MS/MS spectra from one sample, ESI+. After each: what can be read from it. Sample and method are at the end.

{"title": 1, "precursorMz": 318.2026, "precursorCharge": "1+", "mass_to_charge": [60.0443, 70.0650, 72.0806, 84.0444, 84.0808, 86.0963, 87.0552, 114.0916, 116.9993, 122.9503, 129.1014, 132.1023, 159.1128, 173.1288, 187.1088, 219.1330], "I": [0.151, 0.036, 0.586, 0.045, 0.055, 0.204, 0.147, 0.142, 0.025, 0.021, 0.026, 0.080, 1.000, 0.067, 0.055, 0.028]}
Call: Ion C14H28N3O5+, likely [M+H]+ of C14H27N3O5; structure open. Retention time: 3.2 min.
Candidates for C14H27N3O5 [M+H]+, with the chance of each: Ser-Val-Leu, CC(C)CC(NC(=O)C(NC(=O)C(N)CO)C(C)C)C(=O)O: 0.15; Ser-Val-Ile, CCC(C)C(NC(=O)C(NC(=O)C(N)CO)C(C)C)C(=O)O: 0.12; none of these: 0.73
Peaks: 173.1288 C8H17N2O2+; 159.1128 C7H15N2O2+; 132.1023 C6H14NO2+; 114.0916 C6H12NO+; 87.0552 C3H7N2O+; 86.0963 C5H12N+; 84.0808 C5H10N+; 84.0444 C4H6NO+; 72.0806 C4H10N+; 60.0443 C2H6NO+

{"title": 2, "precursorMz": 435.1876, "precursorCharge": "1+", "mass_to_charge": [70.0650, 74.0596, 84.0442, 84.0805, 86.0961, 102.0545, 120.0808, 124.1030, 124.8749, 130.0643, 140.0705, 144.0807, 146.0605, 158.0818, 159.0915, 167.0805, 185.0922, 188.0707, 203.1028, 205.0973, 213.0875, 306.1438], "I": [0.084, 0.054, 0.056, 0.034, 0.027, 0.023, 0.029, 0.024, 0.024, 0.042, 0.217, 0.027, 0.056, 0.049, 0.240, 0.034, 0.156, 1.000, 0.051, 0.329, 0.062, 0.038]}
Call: Ion C20H27N4O7+, likely [M+H]+ of C20H26N4O7; structure open. Retention time: 3.2 min.
Candidates for C20H26N4O7 [M+H]+, with the chance of each: CC(O)C(NC(=O)C(N)CCC(=O)O)C(=O)NC(Cc1c[nH]c2ccccc12)C(=O)O: 0.45; none of these: 0.55
Peaks: 213.0875 C9H13N2O4+; 205.0973 C11H13N2O2+; 203.1028 C8H15N2O4+; 188.0707 C11H10NO2+; 185.0922 C8H13N2O3+; 159.0915 C10H11N2+; 158.0818 C7H12NO3+; 146.0605 C9H8NO+; 140.0705 C7H10NO2+; 130.0643 C9H8N+; 84.0442 C4H6NO+; 74.0596 C3H8NO+; 70.0650 C4H8N+

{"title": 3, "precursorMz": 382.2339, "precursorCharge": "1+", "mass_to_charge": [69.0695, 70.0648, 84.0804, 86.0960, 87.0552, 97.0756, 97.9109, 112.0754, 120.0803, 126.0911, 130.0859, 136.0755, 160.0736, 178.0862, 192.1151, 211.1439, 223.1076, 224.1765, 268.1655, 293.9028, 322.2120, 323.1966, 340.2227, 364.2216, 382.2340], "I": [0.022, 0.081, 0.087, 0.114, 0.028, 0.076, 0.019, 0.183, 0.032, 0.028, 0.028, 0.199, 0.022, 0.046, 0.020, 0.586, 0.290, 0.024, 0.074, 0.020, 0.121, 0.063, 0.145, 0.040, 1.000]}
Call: Best formula C19H31N3O5 as [M+H]+; not identified further. Retention time: 3.3 min.
Peaks: 382.2340 precursor; 364.2216 C19H30N3O4+ (loss of H2O); 340.2227 C17H30N3O4+ (loss of C2H2O); 323.1966 C17H27N2O4+ (loss of C2H5NO); 322.2120 C17H28N3O3+ (loss of C2H4O2); 268.1655 C13H22N3O3+; 223.1076 C11H15N2O3+; 211.1439 C11H19N2O2+; 178.0862 C10H12NO2+; 136.0755 C8H10NO+; 130.0859 C6H12NO2+; 126.0911 C7H12NO+; 120.0803 C8H10N+; 112.0754 C6H10NO+; 97.0756 C5H9N2+; 87.0552 C3H7N2O+; 86.0960 C5H12N+; 84.0804 C5H10N+; 70.0648 C4H8N+

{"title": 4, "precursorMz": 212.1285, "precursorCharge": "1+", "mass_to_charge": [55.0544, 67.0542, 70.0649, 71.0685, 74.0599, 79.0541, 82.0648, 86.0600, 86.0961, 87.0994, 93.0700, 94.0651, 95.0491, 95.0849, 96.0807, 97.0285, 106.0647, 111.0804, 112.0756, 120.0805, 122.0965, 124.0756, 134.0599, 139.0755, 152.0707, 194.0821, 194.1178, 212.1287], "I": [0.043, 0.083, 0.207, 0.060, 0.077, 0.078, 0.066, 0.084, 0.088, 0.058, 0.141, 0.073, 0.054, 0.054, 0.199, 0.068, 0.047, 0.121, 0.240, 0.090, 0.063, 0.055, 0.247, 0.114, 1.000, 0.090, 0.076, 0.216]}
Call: The ion is C11H18NO3+. Retention time: 3.3 min.
Peaks: 212.1287 precursor; 194.1178 C11H16NO2+ (loss of H2O); 152.0707 C8H10NO2+ (loss of C3H8O); 139.0755 C8H11O2+ (loss of C3H7NO); 134.0599 C8H8NO+ (loss of C3H10O2); 124.0756 C7H10NO+ (loss of C4H8O2); 122.0965 C8H12N+ (loss of C3H6O3); 120.0805 C8H10N+ (loss of C3H8O3); 112.0756 C6H10NO+; 111.0804 C7H11O+; 106.0647 C7H8N+; 97.0285 C5H5O2+; 96.0807 C6H10N+; 95.0849 C7H11+; 95.0491 C6H7O+; 94.0651 C6H8N+; 93.0700 C7H9+; 86.0961 C5H12N+; 86.0600 C4H8NO+; 82.0648 C5H8N+; 79.0541 C6H7+; 74.0599 C3H8NO+; 70.0649 C4H8N+; 67.0542 C5H7+; 55.0544 C4H7+

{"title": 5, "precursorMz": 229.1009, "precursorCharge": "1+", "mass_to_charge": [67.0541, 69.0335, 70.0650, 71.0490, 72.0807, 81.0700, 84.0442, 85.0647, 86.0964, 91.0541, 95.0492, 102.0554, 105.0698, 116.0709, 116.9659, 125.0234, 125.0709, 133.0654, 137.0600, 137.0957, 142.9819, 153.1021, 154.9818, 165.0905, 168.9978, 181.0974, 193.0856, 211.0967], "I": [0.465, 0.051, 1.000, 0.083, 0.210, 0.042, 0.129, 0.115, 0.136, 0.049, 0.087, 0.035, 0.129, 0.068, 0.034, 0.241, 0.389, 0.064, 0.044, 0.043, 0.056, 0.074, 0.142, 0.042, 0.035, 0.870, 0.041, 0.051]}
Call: Ion C10H17N2O2S+, likely [M+H]+ of C10H16N2O2S; structure open. Likely class: Carboxylic acids and derivatives. Retention time: 3.3 min.
Candidates for C10H16N2O2S [M+H]+, with the chance of each: cyclo(methionylpropyl), CSCCC1NC(=O)C2CCCN2C1=O: 0.13; none of these: 0.87
Peaks: 181.0974 C9H13N2O2+ (loss of CH4S); 165.0905 C10H13O2+ (loss of H4N2S); 153.1021 C8H13N2O+ (loss of C2H4OS); 137.0957 C9H13O+ (loss of CH4N2OS); 137.0600 C8H9O2+ (loss of C2H8N2S); 133.0654 C9H9O+ (loss of CH8N2OS); 125.0709 C6H9N2O+; 116.0709 C5H10NO2+; 105.0698 C8H9+; 95.0492 C6H7O+; 91.0541 C7H7+; 86.0964 C5H12N+; 85.0647 C5H9O+; 84.0442 C4H6NO+; 81.0700 C6H9+; 72.0807 C4H10N+; 71.0490 C4H7O+; 70.0650 C4H8N+; 69.0335 C4H5O+; 67.0541 C5H7+

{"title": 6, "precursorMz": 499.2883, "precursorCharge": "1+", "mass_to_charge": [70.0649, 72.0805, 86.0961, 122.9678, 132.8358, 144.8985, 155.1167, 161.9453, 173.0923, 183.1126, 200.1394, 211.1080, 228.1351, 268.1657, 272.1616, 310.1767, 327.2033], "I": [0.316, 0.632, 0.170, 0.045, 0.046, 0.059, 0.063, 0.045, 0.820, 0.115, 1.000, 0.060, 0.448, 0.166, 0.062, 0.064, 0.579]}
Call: Ion C22H39N6O7+, likely [M+H]+ of C22H38N6O7; structure open. Retention time: 3.3 min.
Peaks: 327.2033 C15H27N4O4+; 310.1767 C15H24N3O4+; 268.1657 C13H22N3O3+; 211.1080 C10H15N2O3+; 200.1394 C9H18N3O2+; 183.1126 C9H15N2O2+; 173.0923 C7H13N2O3+; 86.0961 C5H12N+; 72.0805 C4H10N+; 70.0649 C4H8N+

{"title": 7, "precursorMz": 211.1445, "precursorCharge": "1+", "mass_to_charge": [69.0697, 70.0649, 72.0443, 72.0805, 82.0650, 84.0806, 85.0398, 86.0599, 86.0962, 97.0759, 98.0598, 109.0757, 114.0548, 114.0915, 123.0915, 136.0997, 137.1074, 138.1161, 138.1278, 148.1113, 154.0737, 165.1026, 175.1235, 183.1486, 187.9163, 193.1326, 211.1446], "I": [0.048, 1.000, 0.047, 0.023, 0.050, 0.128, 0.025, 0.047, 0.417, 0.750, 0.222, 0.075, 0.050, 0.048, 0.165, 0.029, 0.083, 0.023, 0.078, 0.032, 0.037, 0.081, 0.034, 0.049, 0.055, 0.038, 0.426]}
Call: The ion is C11H19N2O2+. Retention time: 3.3 min.
Peaks: 211.1446 precursor; 183.1486 C10H19N2O+ (loss of CO); 165.1026 C9H13N2O+ (loss of C2H6O); 138.1278 C9H16N+ (loss of C2H3NO2); 137.1074 C8H13N2+ (loss of C3H6O2); 123.0915 C7H11N2+ (loss of C4H8O2); 114.0915 C6H12NO+ (loss of C5H7NO); 114.0548 C5H8NO2+ (loss of C6H11N); 109.0757 C6H9N2+; 98.0598 C5H8NO+; 97.0759 C5H9N2+; 86.0962 C5H12N+; 86.0599 C4H8NO+; 84.0806 C5H10N+; 82.0650 C5H8N+; 72.0443 C3H6NO+; 70.0649 C4H8N+; 69.0697 C5H9+

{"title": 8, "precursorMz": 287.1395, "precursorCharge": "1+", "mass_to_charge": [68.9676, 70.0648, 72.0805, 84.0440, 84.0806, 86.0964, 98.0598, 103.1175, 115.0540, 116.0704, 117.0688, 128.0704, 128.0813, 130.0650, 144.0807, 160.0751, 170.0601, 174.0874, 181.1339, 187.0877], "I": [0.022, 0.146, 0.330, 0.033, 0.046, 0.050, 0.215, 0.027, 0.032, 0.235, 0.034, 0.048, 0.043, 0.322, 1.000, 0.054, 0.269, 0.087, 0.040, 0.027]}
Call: The ion is C16H19N2O3+. Retention time: 3.4 min.
Peaks: 170.0601 C11H8NO+; 160.0751 C10H10NO+; 144.0807 C10H10N+; 130.0650 C9H8N+; 128.0704 C6H10NO2+; 116.0704 C5H10NO2+; 98.0598 C5H8NO+; 86.0964 C5H12N+; 84.0806 C5H10N+; 72.0805 C4H10N+; 70.0648 C4H8N+

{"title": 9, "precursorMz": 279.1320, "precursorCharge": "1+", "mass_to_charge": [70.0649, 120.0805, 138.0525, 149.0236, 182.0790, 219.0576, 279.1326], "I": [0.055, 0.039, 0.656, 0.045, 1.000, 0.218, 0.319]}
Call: Ion C12H20N2NaO4+, likely [M+Na]+ of C12H20N2O4; structure open. Retention time: 3.4 min.
Candidates for C12H20N2O4 [M+Na]+, with the chance of each: CC(=O)NC(C(=O)N1CCCC1C(=O)O)C(C)C: 0.26; none of these: 0.74
Peaks: 279.1326 precursor; 182.0790 C7H13NNaO3+ (loss of C5H7NO); 149.0236 C8H5O3+; 138.0525 C5H9NNaO2+; 70.0649 C4H8N+

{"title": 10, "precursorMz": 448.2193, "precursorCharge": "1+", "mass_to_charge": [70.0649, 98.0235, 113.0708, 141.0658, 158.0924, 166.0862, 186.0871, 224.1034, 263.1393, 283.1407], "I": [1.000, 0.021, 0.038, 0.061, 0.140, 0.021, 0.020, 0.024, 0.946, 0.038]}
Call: Ion C21H30N5O6+, likely [M+H]+ of C21H29N5O6; structure open. Retention time: 3.4 min.
Candidates for C21H29N5O6 [M+H]+, with the chance of each: CC(NC(=O)C(N)CC(N)=O)C(=O)N1CCCC1C(=O)NC(Cc1ccccc1)C(=O)O (in silico): 0.13; NCC(=O)NC(CCC(N)=O)C(=O)N1CCCC1C(=O)NC(Cc1ccccc1)C(=O)O: 0.10; none of these: 0.77
Peaks: 263.1393 C14H19N2O3+; 158.0924 C6H12N3O2+; 141.0658 C6H9N2O2+; 70.0649 C4H8N+

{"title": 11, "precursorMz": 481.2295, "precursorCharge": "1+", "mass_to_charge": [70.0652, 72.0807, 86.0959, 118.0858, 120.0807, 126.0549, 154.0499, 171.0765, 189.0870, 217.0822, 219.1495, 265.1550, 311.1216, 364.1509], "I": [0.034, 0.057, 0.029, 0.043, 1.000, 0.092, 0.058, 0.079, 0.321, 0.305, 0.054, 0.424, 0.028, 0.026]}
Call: Ion C22H33N4O8+, likely [M+H]+ of C22H32N4O8; structure open. Retention time: 3.5 min.
Peaks: 265.1550 C14H21N2O3+; 219.1495 C13H19N2O+; 217.0822 C8H13N2O5+; 189.0870 C7H13N2O4+; 171.0765 C7H11N2O3+; 154.0499 C7H8NO3+; 126.0549 C6H8NO2+; 120.0807 C8H10N+; 118.0858 C5H12NO2+; 72.0807 C4H10N+

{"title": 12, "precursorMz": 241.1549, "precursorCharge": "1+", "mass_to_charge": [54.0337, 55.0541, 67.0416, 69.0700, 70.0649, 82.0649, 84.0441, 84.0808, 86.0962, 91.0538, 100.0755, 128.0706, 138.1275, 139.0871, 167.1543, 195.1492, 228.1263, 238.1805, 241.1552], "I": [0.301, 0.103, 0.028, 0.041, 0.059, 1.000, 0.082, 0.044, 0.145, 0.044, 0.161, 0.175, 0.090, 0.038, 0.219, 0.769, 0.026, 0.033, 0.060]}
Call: Ion C12H21N2O3+, likely [M+H]+ of C12H20N2O3; structure open. Retention time: 3.5 min.
Candidates for C12H20N2O3 [M+H]+, with the chance of each: CCC(C)C(NC(=O)C1=NCCCC1)C(=O)O (in silico): 0.11; CC(C)CC(NC(=O)C1=NCCCC1)C(=O)O (in silico): 0.03; none of these: 0.86
Peaks: 241.1552 precursor; 195.1492 C11H19N2O+ (loss of CH2O2); 167.1543 C10H19N2+ (loss of C2H2O3); 138.1275 C9H16N+; 128.0706 C6H10NO2+; 100.0755 C5H10NO+; 91.0538 C7H7+; 86.0962 C5H12N+; 84.0808 C5H10N+; 84.0441 C4H6NO+; 82.0649 C5H8N+; 70.0649 C4H8N+; 69.0700 C5H9+; 55.0541 C4H7+; 54.0337 C3H4N+

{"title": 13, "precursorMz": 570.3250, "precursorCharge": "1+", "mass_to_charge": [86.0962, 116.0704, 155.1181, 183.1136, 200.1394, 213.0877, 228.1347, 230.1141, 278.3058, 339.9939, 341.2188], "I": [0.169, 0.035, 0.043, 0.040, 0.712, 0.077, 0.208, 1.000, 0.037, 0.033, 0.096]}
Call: Ion C25H44N7O8+, likely [M+H]+ of C25H43N7O8; structure open. Likely class: Polypeptides. Retention time: 3.5 min.
Peaks: 341.2188 C16H29N4O4+; 228.1347 C10H18N3O3+; 200.1394 C9H18N3O2+; 155.1181 C8H15N2O+; 86.0962 C5H12N+

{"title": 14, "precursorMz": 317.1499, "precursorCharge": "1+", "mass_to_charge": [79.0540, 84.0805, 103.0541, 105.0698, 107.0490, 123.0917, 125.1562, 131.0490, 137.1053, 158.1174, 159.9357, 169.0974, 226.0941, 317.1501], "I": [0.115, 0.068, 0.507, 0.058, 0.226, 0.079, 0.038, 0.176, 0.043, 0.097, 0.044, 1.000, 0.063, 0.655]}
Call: The ion is C17H21N2O4+. Retention time: 3.5 min.
Peaks: 317.1501 precursor; 169.0974 C8H13N2O2+; 158.1174 C8H16NO2+; 131.0490 C9H7O+; 123.0917 C7H11N2+; 107.0490 C7H7O+; 105.0698 C8H9+; 103.0541 C8H7+; 84.0805 C5H10N+; 79.0540 C6H7+

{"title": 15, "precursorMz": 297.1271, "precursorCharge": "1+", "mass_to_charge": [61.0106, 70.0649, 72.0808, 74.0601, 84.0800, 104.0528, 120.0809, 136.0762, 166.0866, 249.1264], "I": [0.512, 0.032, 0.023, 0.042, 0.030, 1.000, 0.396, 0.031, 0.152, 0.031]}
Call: Formula C14H20N2O3S, ion [M+H]+. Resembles H-Met-Phe-OH (CSCCC(N)C(=O)NC(Cc1ccccc1)C(=O)O) but not peak for peak; possibly an isomer. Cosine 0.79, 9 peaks. Retention time: 3.6 min.
Peaks: 166.0866 C9H12NO2+; 120.0809 C8H10N+; 104.0528 C4H10NS+; 84.0800 C5H10N+; 74.0601 C3H8NO+; 72.0808 C4H10N+; 70.0649 C4H8N+; 61.0106 C2H5S+

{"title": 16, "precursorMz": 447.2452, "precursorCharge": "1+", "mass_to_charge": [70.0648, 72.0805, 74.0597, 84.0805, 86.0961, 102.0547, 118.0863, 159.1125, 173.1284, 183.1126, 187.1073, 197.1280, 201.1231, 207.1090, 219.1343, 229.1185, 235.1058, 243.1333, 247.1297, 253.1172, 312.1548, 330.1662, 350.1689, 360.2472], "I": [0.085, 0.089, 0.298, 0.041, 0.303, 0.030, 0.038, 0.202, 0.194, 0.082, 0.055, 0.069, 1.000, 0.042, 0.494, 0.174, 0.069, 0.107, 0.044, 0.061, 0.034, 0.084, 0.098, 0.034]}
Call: Ion C19H35N4O8+, likely [M+H]+ of C19H34N4O8; structure open. Likely class: Polypeptides. Retention time: 3.6 min.
Peaks: 330.1662 C14H24N3O6+; 253.1172 C12H17N2O4+; 243.1333 C11H19N2O4+; 229.1185 C10H17N2O4+; 219.1343 C9H19N2O4+; 207.1090 C6H15N4O4+; 201.1231 C9H17N2O3+; 197.1280 C10H17N2O2+; 187.1073 C8H15N2O3+; 183.1126 C9H15N2O2+; 173.1284 C8H17N2O2+; 159.1125 C7H15N2O2+; 86.0961 C5H12N+; 84.0805 C5H10N+; 74.0597 C3H8NO+; 72.0805 C4H10N+; 70.0648 C4H8N+

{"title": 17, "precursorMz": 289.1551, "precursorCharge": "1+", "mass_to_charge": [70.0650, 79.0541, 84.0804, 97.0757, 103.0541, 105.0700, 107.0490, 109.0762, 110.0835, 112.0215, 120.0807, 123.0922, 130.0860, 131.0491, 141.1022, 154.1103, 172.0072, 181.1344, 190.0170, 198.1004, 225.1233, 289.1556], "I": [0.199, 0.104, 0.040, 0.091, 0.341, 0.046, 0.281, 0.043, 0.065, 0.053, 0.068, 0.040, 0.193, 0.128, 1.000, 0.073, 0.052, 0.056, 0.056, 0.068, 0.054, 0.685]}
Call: The ion is C16H21N2O3+. Retention time: 3.6 min.
Candidates for C16H20N2O3 [M+H]+, with the chance of each: Cc1c[n+](C(Cc2ccccc2)C(=O)[O-])c(C)n1CCO (in silico): 0.11; Cc1c(C)[n+](CCO)cn1C(Cc1ccccc1)C(=O)[O-] (in silico): 0.07; none of these: 0.82
Peaks: 289.1556 precursor; 225.1233 C11H17N2O3+ (loss of C5H4); 141.1022 C7H13N2O+; 131.0491 C9H7O+; 130.0860 C6H12NO2+; 120.0807 C8H10N+; 109.0762 C6H9N2+; 107.0490 C7H7O+; 105.0700 C8H9+; 103.0541 C8H7+; 97.0757 C5H9N2+; 79.0541 C6H7+; 70.0650 C4H8N+

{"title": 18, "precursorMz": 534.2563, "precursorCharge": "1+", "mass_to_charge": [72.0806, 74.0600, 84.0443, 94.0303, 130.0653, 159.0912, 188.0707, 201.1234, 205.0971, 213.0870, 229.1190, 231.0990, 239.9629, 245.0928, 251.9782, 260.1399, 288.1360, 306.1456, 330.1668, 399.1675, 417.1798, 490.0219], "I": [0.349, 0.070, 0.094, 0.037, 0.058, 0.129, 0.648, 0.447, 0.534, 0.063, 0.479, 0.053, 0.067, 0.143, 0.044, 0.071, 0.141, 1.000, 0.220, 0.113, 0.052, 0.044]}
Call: Ion C25H36N5O8+, likely [M+H]+ of C25H35N5O8; structure open. Retention time: 3.6 min.
Candidates for C25H35N5O8 [M+H]+, with the chance of each: CC(C)C(N)C(=O)NC(CCC(=O)O)C(=O)NC(C(=O)NC(Cc1c[nH]c2ccccc12)C(=O)O)C(C)O (in silico): 0.15; none of these: 0.85
Peaks: 260.1399 C14H18N3O2+; 229.1190 C10H17N2O4+; 213.0870 C9H13N2O4+; 205.0971 C11H13N2O2+; 201.1234 C9H17N2O3+; 188.0707 C11H10NO2+; 159.0912 C10H11N2+; 130.0653 C9H8N+; 84.0443 C4H6NO+; 74.0600 C3H8NO+; 72.0806 C4H10N+

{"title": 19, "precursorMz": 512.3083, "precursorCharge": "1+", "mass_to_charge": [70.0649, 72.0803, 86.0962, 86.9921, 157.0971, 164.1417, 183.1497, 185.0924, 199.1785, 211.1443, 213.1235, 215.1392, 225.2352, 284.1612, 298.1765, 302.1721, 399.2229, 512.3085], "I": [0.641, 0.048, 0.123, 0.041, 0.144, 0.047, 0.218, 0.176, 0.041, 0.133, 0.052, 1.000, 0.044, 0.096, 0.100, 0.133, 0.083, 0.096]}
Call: Ion C24H42N5O7+, likely [M+H]+ of C24H41N5O7; structure open. Retention time: 3.6 min.
Peaks: 512.3085 precursor; 399.2229 C18H31N4O6+; 298.1765 C14H24N3O4+; 215.1392 C10H19N2O3+; 213.1235 C10H17N2O3+; 211.1443 C11H19N2O2+; 185.0924 C8H13N2O3+; 183.1497 C10H19N2O+; 157.0971 C7H13N2O2+; 86.0962 C5H12N+; 72.0803 C4H10N+; 70.0649 C4H8N+

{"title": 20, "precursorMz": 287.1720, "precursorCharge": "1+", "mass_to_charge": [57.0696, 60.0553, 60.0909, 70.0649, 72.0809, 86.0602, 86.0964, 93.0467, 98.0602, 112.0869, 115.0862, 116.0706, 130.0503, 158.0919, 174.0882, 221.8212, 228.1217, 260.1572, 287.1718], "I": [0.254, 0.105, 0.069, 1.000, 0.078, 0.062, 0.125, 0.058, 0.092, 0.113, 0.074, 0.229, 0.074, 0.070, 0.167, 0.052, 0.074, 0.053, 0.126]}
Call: Ion C12H23N4O4+, likely [M+H]+ of C12H22N4O4; structure open. Retention time: 3.6 min.
Peaks: 287.1718 precursor; 158.0919 C6H12N3O2+; 130.0503 C5H8NO3+; 116.0706 C5H10NO2+; 115.0862 C5H11N2O+; 112.0869 C5H10N3+; 98.0602 C5H8NO+; 86.0964 C5H12N+; 86.0602 C4H8NO+; 72.0809 C4H10N+; 70.0649 C4H8N+; 57.0696 C4H9+

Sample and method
Organism: Amycolatopsis japonicum
MS platform: Orbitrap ID-X
Preparation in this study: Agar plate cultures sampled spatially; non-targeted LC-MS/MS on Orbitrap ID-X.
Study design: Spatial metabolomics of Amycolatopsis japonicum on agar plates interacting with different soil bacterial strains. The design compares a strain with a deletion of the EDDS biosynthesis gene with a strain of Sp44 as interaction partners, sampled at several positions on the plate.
Setting: agar plate
Genotype: EDDS gene deletion mutant
Dataset: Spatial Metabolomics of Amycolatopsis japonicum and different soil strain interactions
